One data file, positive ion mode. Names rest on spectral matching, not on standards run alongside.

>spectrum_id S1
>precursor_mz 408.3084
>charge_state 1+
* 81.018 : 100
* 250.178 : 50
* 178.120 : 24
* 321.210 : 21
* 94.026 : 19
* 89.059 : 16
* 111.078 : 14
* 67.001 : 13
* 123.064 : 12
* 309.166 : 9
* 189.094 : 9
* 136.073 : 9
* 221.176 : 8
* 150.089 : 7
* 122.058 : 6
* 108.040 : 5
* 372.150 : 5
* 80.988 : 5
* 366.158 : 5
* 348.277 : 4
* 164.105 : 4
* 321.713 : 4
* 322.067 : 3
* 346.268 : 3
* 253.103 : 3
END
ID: No confident match or formula. RT = 807 s

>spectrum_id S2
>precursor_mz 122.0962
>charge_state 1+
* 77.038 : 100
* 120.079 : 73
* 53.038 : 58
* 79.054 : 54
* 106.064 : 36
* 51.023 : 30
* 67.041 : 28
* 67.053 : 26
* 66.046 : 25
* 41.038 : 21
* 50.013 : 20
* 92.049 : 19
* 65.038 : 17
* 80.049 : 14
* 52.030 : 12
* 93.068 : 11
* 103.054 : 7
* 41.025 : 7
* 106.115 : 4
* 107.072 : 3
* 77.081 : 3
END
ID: Ion formula C8H12N+; adduct and structure open. RT = 808 s.
Peak assignments: 106.064: C7H8N+ (CH4 lost); 92.049: C6H6N+ (C2H6 lost); 80.049: C5H6N+ (C3H6 lost); 79.054: C6H7+ (C2H5N lost); 77.038: C6H5+ (C2H7N lost); 67.053: C5H7+ (C3H5N lost); 65.038: C5H5+ (C3H7N lost); 53.038: C4H5+ (C4H7N lost); 51.023: C4H3+ (C4H9N lost); 41.038: C3H5+ (C5H7N lost)

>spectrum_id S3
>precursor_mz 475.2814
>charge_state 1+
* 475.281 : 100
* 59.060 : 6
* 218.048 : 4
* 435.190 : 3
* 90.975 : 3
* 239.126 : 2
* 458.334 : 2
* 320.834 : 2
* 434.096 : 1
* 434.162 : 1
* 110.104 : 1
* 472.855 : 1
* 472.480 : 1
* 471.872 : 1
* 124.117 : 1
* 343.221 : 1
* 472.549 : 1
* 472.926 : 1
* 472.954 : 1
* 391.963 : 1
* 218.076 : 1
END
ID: Unassigned. RT = 806 s

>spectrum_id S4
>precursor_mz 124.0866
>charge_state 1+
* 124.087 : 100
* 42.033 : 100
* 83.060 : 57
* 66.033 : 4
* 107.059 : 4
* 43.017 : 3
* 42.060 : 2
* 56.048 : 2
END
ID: Ion formula C6H10N3+; adduct and structure open. RT = 804 s.
Peak assignments: 124.087: C6H10N3+ (precursor); 83.060: C4H7N2+ (C2H3N lost); 42.033: C2H4N+ (C4H6N2 lost)

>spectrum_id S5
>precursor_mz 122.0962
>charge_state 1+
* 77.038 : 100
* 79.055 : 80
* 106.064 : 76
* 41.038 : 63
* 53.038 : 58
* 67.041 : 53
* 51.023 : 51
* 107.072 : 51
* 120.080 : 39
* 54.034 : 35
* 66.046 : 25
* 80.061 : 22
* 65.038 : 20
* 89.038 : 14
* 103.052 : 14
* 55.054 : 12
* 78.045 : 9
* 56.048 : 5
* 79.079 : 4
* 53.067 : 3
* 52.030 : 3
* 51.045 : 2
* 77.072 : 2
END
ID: Ion formula C8H12N+; adduct and structure open. RT = 806 s.
Peak assignments: 107.072: C7H9N+•; 106.064: C7H8N+ (CH4 lost); 79.055: C6H7+ (C2H5N lost); 77.038: C6H5+ (C2H7N lost); 65.038: C5H5+ (C3H7N lost); 55.054: C4H7+ (C4H5N lost); 54.034: C3H4N+ (C5H8 lost); 53.038: C4H5+ (C4H7N lost); 51.023: C4H3+ (C4H9N lost); 41.038: C3H5+ (C5H7N lost)

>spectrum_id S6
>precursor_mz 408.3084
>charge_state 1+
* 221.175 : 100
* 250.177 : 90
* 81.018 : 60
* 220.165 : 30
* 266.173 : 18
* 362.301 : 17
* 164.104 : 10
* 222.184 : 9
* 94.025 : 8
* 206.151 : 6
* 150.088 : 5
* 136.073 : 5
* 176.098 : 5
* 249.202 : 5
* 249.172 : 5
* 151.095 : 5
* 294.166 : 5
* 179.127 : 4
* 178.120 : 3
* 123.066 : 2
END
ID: Unassigned. RT = 803 s

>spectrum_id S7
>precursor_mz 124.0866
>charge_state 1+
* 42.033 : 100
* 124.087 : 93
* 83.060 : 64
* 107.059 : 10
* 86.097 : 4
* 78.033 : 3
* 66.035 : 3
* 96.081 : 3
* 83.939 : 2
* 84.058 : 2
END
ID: Ion formula C6H10N3+; adduct and structure open. RT = 805 s.
Peak assignments: 124.087: C6H10N3+ (precursor); 107.059: C6H7N2+ (NH3 lost); 83.060: C4H7N2+ (C2H3N lost); 42.033: C2H4N+ (C4H6N2 lost)

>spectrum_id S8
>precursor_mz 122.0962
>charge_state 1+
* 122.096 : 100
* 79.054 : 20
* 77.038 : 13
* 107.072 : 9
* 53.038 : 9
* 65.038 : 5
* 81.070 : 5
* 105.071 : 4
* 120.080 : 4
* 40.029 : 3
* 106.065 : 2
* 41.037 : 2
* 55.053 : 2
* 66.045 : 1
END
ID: Likely formula C8H11N ([M+H]+, ion C8H12N+). RT = 808 s.
Structure candidates for C8H11N [M+H]+, most likely first: 2,4,6-Trimethylpyridine, Cc1cc(C)nc(C)c1: 0.48; 2,3,6-trimethylpyridine, Cc1ccc(C)c(C)n1: 0.06; something else: 0.46
Peak assignments: 122.096: C8H12N+ (precursor); 107.072: C7H9N+•; 106.065: C7H8N+ (CH4 lost); 105.071: C8H9+ (NH3 lost); 81.070: C6H9+ (C2H3N lost); 79.054: C6H7+ (C2H5N lost); 77.038: C6H5+ (C2H7N lost); 65.038: C5H5+ (C3H7N lost); 53.038: C4H5+ (C4H7N lost)

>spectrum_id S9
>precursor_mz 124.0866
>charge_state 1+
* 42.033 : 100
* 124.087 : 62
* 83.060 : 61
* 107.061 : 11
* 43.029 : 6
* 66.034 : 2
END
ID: Ion formula C6H10N3+; adduct and structure open. RT = 807 s.
Peak assignments: 124.087: C6H10N3+ (precursor); 107.061: C6H7N2+ (NH3 lost); 83.060: C4H7N2+ (C2H3N lost); 42.033: C2H4N+ (C4H6N2 lost)

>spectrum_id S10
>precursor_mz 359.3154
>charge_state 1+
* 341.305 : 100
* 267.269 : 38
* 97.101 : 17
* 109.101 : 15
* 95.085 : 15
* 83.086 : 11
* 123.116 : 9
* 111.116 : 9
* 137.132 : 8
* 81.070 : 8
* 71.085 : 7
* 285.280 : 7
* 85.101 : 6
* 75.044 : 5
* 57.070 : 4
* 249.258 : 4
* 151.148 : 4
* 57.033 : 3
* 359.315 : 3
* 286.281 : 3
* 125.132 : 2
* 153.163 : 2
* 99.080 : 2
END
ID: Level 3: C21H42O4 | [M+H]+ | MG 18:0 or isomer. RT = 809 s.
Peak assignments: 359.315: C21H43O4+ (precursor); 341.305: C21H41O3+ (H2O lost); 285.280: C18H37O2+ (C3H6O2 lost); 267.269: C18H35O+ (C3H8O3 lost); 249.258: C18H33+ (C3H10O4 lost); 151.148: C11H19+; 137.132: C10H17+; 125.132: C9H17+; 123.116: C9H15+; 111.116: C8H15+; 109.101: C8H13+; 99.080: C6H11O+; 97.101: C7H13+; 95.085: C7H11+; 85.101: C6H13+; 83.086: C6H11+; 81.070: C6H9+; 75.044: C3H7O2+; 71.085: C5H11+; 57.070: C4H9+; 57.033: C3H5O+

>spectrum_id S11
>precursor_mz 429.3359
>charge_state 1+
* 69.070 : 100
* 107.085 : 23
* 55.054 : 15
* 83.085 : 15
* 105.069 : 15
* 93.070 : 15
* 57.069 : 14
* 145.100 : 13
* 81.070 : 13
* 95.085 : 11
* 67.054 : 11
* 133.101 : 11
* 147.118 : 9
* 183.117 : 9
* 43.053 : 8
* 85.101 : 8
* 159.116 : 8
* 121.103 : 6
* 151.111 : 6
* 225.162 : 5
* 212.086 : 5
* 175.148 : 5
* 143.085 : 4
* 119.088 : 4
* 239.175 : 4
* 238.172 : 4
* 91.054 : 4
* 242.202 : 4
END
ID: C28H44O3, [M+H]+: Ergosterol peroxide or an isomer (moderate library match). CC12CCC(O)CC13C=CC1(OO3)C3CCC(C(C)C=CC(C)C(C)C)C3(C)CCC12. RT = 802 s.
Peak assignments: 159.116: C12H15+; 143.085: C11H11+; 133.101: C10H13+; 107.085: C8H11+; 105.069: C8H9+; 95.085: C7H11+; 93.070: C7H9+; 91.054: C7H7+; 83.085: C6H11+; 81.070: C6H9+; 69.070: C5H9+; 67.054: C5H7+; 57.069: C4H9+; 55.054: C4H7+

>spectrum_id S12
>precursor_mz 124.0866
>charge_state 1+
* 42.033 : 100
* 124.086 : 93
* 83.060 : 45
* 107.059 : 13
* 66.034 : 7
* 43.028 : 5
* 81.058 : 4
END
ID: Ion formula C6H10N3+; adduct and structure open. RT = 808 s.
Peak assignments: 124.086: C6H10N3+ (precursor); 107.059: C6H7N2+ (NH3 lost); 83.060: C4H7N2+ (C2H3N lost); 66.034: C4H4N+ (C2H6N2 lost); 42.033: C2H4N+ (C4H6N2 lost)

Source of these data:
Organism: Aspergillus section Flavi
MS platform: Agilent Quadrupole Time-of-Flight LC/MS
Material: agar culture plugs
Time: 7 days
Extract: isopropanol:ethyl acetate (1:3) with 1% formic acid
Medium: Czapek yeast agar (CYA)
Data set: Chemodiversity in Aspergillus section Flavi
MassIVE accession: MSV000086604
